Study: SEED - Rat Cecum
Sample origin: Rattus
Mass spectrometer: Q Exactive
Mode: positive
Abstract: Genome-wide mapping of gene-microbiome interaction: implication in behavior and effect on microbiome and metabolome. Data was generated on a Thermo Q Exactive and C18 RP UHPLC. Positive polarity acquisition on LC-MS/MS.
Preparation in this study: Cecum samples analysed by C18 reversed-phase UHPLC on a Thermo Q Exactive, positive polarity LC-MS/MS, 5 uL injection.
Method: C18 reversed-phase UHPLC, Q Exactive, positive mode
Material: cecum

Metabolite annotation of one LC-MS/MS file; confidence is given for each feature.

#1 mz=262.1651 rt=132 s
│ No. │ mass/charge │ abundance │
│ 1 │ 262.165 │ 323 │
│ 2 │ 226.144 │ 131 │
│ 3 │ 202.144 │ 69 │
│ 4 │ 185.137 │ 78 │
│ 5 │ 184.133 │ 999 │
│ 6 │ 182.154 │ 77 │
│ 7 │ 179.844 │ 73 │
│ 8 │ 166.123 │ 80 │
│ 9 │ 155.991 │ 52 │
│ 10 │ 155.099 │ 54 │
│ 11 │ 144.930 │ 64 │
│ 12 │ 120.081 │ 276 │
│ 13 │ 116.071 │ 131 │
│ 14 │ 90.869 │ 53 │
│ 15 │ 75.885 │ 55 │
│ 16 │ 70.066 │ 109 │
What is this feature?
Ion C12H24NO5+, likely [M+H]+ of C12H23NO5; structure open.
Assigned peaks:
m/z 70.066 C4H8N+
m/z 116.071 C5H10NO2+
m/z 120.081 C8H10N+
m/z 166.123 C10H16NO+ (loss of C2H8O4)
m/z 182.154 C11H20NO+ (loss of CH4O4)
m/z 184.133 C10H18NO2+ (loss of C2H6O3)
m/z 202.144 C10H20NO3+ (loss of C2H4O2)
m/z 226.144 C12H20NO3+ (loss of 2 H2O)
m/z 262.165 C12H24NO5+ (precursor)

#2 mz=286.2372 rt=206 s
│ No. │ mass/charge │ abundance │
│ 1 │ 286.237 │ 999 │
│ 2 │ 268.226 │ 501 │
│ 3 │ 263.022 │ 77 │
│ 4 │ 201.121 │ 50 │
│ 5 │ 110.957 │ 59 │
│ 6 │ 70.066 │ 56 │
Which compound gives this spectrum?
Ion formula C16H32NO3+; adduct and structure open.
Assigned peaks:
m/z 70.066 C4H8N+
m/z 268.226 C16H30NO2+ (loss of H2O)
m/z 286.237 C16H32NO3+ (precursor)

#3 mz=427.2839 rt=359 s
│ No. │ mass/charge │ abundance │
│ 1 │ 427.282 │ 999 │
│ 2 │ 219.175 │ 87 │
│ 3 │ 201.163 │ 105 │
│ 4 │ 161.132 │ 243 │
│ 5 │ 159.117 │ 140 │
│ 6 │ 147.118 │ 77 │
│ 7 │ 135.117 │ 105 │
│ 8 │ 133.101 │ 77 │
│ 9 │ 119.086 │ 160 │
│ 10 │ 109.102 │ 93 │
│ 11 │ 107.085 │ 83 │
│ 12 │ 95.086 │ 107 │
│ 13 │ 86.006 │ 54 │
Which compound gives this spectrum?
Best ion formula, uncertain: C27H39O4+.
Assigned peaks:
m/z 95.086 C7H11+
m/z 107.085 C8H11+
m/z 109.102 C8H13+
m/z 119.086 C9H11+
m/z 133.101 C10H13+
m/z 135.117 C10H15+
m/z 159.117 C12H15+
m/z 161.132 C12H17+
m/z 201.163 C15H21+
m/z 219.175 C15H23O+
m/z 427.282 C27H39O4+ (precursor)

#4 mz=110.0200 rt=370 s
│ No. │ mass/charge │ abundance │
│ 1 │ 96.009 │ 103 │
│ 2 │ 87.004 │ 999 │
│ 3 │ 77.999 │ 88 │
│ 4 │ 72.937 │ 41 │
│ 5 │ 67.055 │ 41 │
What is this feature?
Not annotated.

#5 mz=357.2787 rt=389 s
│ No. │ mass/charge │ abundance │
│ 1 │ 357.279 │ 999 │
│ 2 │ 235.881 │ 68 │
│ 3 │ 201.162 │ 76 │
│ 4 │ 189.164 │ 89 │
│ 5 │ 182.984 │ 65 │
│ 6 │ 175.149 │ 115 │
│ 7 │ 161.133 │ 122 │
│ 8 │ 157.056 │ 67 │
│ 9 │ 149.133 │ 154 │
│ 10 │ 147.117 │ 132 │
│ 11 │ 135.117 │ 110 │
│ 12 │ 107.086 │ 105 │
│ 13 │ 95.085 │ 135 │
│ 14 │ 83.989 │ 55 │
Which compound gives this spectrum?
Ion formula C24H37O2+; adduct and structure open.
Assigned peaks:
m/z 95.085 C7H11+
m/z 107.086 C8H11+
m/z 135.117 C10H15+
m/z 147.117 C11H15+
m/z 149.133 C11H17+
m/z 161.133 C12H17+
m/z 175.149 C13H19+
m/z 189.164 C14H21+
m/z 357.279 C24H37O2+ (precursor)

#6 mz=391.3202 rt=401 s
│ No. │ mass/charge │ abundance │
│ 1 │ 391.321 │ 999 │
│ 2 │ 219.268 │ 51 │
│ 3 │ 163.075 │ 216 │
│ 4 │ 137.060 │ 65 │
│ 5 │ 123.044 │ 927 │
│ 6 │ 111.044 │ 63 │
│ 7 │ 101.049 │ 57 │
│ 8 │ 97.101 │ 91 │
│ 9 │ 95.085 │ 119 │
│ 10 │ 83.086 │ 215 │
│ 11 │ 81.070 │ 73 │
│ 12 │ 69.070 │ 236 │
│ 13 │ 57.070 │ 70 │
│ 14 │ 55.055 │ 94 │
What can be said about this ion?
Ion formula C25H43O3+; adduct and structure open.
Ranked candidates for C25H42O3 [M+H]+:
1-(3,5-dihydroxyphenyl)nonadecan-2-one, CCCCCCCCCCCCCCCCCC(=O)Cc1cc(O)cc(O)c1 10%
OCCCCCCCCCCC=CCCCCCCCc1cc(O)cc(O)c1 (in silico) 3%
not listed 87%
Assigned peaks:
m/z 55.055 C4H7+
m/z 57.070 C4H9+
m/z 69.070 C5H9+
m/z 81.070 C6H9+
m/z 83.086 C6H11+
m/z 95.085 C7H11+
m/z 97.101 C7H13+
m/z 111.044 C6H7O2+
m/z 123.044 C7H7O2+
m/z 137.060 C8H9O2+
m/z 163.075 C10H11O2+
m/z 391.321 C25H43O3+ (precursor)

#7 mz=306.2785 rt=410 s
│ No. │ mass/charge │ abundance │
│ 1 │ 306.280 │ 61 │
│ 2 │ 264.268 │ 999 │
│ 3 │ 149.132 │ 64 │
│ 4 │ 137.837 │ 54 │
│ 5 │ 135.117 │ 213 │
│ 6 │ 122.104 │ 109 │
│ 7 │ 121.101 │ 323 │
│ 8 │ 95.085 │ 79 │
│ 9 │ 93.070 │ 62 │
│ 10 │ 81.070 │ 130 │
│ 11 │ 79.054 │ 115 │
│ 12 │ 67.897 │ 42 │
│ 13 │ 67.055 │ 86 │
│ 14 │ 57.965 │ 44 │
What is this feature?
Best ion formula, uncertain: C20H36NO+. Another ion of the same compound would help confirm this.
Assigned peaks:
m/z 67.055 C5H7+
m/z 79.054 C6H7+
m/z 81.070 C6H9+
m/z 93.070 C7H9+
m/z 95.085 C7H11+
m/z 121.101 C9H13+
m/z 135.117 C10H15+
m/z 149.132 C11H17+
m/z 264.268 C18H34N+ (loss of C2H2O)
m/z 306.280 C20H36NO+ (precursor)

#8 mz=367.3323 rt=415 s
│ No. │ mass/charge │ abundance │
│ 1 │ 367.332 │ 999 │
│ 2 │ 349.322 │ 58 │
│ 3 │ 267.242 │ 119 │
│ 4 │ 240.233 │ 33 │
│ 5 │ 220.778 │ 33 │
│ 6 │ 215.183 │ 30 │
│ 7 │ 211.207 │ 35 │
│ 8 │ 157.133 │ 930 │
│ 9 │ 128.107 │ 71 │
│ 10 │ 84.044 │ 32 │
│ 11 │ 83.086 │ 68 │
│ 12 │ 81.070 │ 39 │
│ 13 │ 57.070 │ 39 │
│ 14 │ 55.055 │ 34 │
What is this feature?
Best ion formula, uncertain: C22H43N2O2+. Another ion of the same compound would help confirm this.
Assigned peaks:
m/z 57.070 C4H9+
m/z 81.070 C6H9+
m/z 83.086 C6H11+
m/z 128.107 C7H14NO+
m/z 157.133 C8H17N2O+
m/z 267.242 C16H31N2O+
m/z 349.322 C22H41N2O+ (loss of H2O)
m/z 367.332 C22H43N2O2+ (precursor)

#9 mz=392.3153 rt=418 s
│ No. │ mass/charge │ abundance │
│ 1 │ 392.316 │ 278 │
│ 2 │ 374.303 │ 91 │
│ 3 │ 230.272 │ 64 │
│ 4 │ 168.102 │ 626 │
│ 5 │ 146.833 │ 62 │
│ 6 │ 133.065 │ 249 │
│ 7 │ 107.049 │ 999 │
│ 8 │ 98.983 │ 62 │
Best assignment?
Ion C24H42NO3+, likely [M+H]+ of C24H41NO3; structure open.
Ranked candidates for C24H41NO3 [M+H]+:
CCCCCCCCCCCCCCC(=O)NC(CO)Cc1ccc(O)cc1 (in silico) 16%
not listed 84%
Assigned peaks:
m/z 107.049 C7H7O+
m/z 133.065 C9H9O+
m/z 168.102 C9H14NO2+
m/z 392.316 C24H42NO3+ (precursor)

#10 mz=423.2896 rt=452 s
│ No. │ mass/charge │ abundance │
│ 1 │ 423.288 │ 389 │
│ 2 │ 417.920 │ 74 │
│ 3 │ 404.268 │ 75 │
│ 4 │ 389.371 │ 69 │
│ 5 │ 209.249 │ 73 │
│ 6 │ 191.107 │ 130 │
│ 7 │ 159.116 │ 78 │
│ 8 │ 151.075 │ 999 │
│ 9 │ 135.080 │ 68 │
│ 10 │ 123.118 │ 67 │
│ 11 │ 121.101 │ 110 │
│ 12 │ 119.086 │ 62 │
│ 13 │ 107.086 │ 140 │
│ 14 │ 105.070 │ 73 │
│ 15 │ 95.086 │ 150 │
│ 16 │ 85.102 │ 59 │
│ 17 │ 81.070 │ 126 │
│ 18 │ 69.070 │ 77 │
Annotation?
Ion formula C28H39O3+; adduct and structure open.
Assigned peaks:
m/z 69.070 C5H9+
m/z 81.070 C6H9+
m/z 85.102 C6H13+
m/z 95.086 C7H11+
m/z 105.070 C8H9+
m/z 107.086 C8H11+
m/z 119.086 C9H11+
m/z 121.101 C9H13+
m/z 135.080 C9H11O+
m/z 151.075 C9H11O2+
m/z 191.107 C12H15O2+
m/z 423.288 C28H39O3+ (precursor)
